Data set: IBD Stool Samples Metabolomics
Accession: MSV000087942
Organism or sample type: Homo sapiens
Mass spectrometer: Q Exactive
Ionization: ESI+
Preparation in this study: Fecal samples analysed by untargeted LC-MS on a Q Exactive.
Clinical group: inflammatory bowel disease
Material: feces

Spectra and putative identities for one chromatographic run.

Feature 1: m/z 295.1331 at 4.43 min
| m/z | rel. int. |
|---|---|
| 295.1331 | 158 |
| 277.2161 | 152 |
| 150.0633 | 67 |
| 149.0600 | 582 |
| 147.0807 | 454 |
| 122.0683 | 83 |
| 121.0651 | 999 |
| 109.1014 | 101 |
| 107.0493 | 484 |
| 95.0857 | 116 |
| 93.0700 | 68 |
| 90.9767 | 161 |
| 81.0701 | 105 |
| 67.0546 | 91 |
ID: Ion formula C19H19O3+; adduct and structure open. Confidence 0.94.

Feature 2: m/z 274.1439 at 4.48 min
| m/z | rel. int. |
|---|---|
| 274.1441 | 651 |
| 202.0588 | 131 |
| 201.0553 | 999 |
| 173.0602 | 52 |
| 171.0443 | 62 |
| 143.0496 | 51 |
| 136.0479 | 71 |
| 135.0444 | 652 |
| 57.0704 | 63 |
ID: [M+H]+ of C16H19NO3. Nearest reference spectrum Piperlonguminine, CC(C)CNC(=O)C=CC=Cc1ccc2c(c1)OCO2; the fit is partial, so an isomer is as likely. (Benzodioxoles)

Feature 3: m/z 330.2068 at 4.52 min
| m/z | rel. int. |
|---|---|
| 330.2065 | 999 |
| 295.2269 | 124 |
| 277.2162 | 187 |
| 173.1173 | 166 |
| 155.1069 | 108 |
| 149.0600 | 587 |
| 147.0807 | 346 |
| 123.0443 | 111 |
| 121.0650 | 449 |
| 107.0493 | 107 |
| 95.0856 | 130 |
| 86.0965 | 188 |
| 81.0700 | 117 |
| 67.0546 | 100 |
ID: Ion formula C20H28NO3+; adduct and structure open. Confidence 0.98.

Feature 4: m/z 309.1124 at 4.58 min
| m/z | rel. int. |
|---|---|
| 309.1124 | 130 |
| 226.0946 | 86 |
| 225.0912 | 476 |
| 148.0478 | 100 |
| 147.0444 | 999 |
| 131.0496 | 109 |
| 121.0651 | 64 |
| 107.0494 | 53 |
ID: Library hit: Bisdemethoxycurcumin; C19H16O4; [M+H]+; O=C(C=Cc1ccc(O)cc1)CC(=O)C=Cc1ccc(O)cc1. The isomer 5-hydroxy-1,7-bis(4-hydroxyphenyl)hepta-1,4,6-trien-3-one (O=C(C=Cc1ccc(O)cc1)C=C(O)C=Cc1ccc(O)cc1) fits about as well. Compound class: Diarylheptanoids.

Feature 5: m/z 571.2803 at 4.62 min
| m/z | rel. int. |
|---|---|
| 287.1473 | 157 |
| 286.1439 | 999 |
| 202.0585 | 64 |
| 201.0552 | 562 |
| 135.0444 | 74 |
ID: Ion formula C34H39N2O6+; adduct and structure open. Likely class: Benzodioxoles. Confidence 1.00.

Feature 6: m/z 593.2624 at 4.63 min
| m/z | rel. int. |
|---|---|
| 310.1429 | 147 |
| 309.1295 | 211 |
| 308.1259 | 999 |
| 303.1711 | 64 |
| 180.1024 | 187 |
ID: Ion formula C34H38N2NaO6+; adduct and structure open. Another ion of the same compound would help confirm this. Confidence 0.98.

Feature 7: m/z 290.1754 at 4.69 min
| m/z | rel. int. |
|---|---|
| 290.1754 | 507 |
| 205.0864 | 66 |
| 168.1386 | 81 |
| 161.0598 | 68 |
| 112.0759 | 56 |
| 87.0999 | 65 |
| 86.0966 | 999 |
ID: Level 2: Tetrahydropiperine | C17H23NO3 | [M+H]+ | O=C(CCCCc1ccc2c(c1)OCO2)N1CCCCC1. Compound class: Organoheterocyclic compounds / Benzodioxoles.

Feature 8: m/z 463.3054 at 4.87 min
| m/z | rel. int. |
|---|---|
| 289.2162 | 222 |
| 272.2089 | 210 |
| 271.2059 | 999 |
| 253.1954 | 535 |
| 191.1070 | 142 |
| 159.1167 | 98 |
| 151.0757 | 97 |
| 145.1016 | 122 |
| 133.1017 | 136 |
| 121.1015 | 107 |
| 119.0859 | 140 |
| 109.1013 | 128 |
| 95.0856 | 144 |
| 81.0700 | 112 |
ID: Ion C27H43O6+, likely [M+H]+ of C27H42O6; structure open. Confidence 0.90.

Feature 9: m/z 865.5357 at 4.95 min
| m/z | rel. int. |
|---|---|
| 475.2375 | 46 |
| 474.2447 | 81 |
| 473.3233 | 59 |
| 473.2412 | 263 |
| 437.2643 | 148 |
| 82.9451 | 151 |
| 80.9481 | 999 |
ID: No confident match or formula.

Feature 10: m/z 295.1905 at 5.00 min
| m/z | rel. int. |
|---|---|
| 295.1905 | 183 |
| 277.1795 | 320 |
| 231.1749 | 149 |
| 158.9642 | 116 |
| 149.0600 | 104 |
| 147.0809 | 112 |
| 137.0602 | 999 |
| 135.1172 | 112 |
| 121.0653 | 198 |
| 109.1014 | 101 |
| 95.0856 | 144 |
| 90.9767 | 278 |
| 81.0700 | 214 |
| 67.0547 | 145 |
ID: Ion formula C17H27O4+; adduct and structure open. Confidence 0.99.

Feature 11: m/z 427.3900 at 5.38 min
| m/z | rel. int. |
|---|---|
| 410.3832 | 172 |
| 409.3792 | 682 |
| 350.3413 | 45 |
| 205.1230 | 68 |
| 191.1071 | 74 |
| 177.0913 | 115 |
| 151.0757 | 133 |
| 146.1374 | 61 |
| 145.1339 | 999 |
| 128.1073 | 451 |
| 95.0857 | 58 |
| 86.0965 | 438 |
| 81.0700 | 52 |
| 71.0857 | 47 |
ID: Ion C25H51N2O3+, likely [M+H]+ of C25H50N2O3; structure open. Confidence 0.97.
Possible structures for C25H50N2O3 [M+H]+ (probability): CCCCCCC(O)CCCCCCCCCCC(=O)NCCCCCNC(C)=O (in silico), p=13%; other, p=87%

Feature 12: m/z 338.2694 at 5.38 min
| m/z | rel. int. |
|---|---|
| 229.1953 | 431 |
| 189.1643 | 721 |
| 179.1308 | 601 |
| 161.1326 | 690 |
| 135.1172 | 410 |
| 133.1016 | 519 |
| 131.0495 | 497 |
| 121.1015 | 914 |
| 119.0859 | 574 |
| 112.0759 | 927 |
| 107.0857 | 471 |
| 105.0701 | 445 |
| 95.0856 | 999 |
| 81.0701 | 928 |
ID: Ion formula C20H36NO3+; adduct and structure open. Confidence 1.00.

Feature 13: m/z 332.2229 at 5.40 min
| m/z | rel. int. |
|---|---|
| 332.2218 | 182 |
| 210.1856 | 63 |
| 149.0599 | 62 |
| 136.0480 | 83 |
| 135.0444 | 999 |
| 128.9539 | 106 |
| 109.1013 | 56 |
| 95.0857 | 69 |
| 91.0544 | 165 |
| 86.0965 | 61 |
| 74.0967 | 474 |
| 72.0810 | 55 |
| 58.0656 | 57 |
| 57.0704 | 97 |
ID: Ion formula C20H30NO3+; adduct and structure open. Likely class: Benzodioxoles. Confidence 1.00.

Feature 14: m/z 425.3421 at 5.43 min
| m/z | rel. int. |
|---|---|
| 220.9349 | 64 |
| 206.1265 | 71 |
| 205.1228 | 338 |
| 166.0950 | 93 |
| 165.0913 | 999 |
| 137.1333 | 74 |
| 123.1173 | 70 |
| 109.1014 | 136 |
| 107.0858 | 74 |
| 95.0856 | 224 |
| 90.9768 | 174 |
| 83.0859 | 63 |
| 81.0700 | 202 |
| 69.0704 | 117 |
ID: Ion formula C29H45O2+; adduct and structure open. Likely class: Prenol lipids. Confidence 0.97.

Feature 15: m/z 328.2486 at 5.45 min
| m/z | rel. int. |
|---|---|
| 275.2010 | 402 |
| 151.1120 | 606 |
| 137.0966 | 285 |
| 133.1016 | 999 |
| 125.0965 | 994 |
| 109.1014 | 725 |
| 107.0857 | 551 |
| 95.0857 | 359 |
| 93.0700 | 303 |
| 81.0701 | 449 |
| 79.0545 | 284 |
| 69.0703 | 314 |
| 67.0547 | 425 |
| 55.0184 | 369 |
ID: Ion formula C18H34NO4+; adduct and structure open. Confidence 1.00.

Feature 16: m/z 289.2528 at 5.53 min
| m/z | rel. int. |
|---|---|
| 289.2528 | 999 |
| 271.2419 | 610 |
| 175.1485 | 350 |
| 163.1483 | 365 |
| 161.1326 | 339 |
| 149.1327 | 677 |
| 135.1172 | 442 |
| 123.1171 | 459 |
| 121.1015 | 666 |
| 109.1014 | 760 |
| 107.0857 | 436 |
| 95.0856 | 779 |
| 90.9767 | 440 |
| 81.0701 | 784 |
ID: Ion formula C20H33O+; adduct and structure open. Confidence 1.00.

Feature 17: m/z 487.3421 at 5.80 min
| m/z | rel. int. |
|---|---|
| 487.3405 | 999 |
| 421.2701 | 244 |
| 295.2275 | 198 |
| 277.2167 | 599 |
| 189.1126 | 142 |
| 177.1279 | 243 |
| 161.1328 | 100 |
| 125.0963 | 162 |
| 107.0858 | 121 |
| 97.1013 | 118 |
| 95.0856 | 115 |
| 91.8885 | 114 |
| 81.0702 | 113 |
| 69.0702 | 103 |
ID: Ion formula C30H47O5+; adduct and structure open. Confidence 0.91.

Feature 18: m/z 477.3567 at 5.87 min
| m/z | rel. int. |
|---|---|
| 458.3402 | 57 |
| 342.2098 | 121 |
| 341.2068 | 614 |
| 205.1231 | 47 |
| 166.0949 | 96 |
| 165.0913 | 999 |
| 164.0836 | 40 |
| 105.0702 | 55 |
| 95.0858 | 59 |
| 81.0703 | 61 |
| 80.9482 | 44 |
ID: Ion C29H49O5+, likely [M+H]+ of C29H48O5; structure open. Likely class: Prenol lipids. Confidence 0.93.
Possible structures for C29H48O5 [M+H]+ (probability): Cc1c(C)c2c(c(C)c1O)CCC(C)(CCCC(C)CCCC(C)(O)CCCC(C)C(=O)O)O2 (in silico), p=15%; CC1=C(C)C(=O)C(CCC(C)(O)CCCC(C)CCCC(C)CCCC(C)C(=O)O)=C(C)C1=O, p=7%; other, p=78%

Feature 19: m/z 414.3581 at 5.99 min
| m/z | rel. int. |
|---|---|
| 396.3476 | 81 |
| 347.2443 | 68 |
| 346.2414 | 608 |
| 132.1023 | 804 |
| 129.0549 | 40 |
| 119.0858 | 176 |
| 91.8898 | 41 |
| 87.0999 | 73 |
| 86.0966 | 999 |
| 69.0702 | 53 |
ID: Ion formula C24H48NO4+; adduct and structure open. Likely class: Carboxylic acids and derivatives. Confidence 1.00.

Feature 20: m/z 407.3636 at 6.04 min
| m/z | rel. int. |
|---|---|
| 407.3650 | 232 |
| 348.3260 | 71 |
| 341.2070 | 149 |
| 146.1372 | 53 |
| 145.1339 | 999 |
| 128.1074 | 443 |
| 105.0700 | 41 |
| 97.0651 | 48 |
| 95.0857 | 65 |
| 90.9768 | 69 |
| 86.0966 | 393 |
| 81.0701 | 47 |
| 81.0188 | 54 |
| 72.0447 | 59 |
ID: Ion C25H47N2O2+, likely [M+H]+ of C25H46N2O2; structure open. Likely class: Carboximidic acids and derivatives. Confidence 0.93.

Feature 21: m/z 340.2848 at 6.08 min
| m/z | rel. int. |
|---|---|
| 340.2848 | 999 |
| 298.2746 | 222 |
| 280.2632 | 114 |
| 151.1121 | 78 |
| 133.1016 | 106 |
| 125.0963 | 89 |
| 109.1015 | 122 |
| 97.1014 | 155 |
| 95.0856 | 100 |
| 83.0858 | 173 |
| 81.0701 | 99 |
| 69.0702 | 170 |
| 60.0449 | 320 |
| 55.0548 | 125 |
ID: Ion C20H38NO3+, likely [M+H]+ of C20H37NO3; structure open. Confidence 0.77.

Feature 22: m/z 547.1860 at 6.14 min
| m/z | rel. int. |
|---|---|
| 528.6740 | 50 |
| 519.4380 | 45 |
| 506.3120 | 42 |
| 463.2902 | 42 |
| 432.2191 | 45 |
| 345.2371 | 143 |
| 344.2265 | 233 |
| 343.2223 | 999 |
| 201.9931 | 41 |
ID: Unknown.

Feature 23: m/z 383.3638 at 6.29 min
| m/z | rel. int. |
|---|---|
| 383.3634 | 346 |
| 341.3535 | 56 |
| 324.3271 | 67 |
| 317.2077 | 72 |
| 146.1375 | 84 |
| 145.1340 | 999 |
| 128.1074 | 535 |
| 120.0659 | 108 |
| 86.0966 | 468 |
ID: Ion C23H47N2O2+, likely [M+H]+ of C23H46N2O2; structure open. Confidence 0.98.
Possible structures for C23H46N2O2 [M+H]+ (probability): CCCCCCCCCCCCCCCC(=O)NCCCCCNC(C)=O (in silico), p=19%; other, p=81%

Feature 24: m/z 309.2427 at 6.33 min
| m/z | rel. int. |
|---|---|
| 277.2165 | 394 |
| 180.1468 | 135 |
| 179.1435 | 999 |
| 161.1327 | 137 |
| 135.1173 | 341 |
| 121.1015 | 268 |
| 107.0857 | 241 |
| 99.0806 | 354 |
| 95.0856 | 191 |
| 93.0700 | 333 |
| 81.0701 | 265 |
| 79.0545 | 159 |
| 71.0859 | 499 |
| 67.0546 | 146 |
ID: Ion formula C19H33O3+; adduct and structure open. Likely class: Fatty Acyls. Confidence 1.00.

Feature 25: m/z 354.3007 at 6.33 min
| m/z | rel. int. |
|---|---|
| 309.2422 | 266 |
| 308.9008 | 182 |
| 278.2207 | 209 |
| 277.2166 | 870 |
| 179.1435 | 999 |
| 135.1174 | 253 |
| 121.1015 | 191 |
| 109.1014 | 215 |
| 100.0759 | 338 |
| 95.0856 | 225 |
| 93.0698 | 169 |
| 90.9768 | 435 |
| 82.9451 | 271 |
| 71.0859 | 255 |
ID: Ion formula C21H40NO3+; adduct and structure open. Confidence 0.91.

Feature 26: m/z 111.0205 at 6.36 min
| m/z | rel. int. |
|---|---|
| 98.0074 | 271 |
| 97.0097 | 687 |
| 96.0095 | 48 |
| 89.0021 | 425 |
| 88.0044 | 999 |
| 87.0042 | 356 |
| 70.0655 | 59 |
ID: No annotation.

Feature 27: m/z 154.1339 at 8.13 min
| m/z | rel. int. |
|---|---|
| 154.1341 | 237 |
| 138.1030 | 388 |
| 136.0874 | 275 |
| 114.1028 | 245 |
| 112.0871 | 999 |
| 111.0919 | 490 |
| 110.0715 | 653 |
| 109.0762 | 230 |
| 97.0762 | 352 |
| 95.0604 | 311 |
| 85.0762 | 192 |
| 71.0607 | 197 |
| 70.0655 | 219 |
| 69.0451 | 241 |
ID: Ion C8H16N3+, likely [M+H]+ of C8H15N3; structure open. Confidence 0.84.
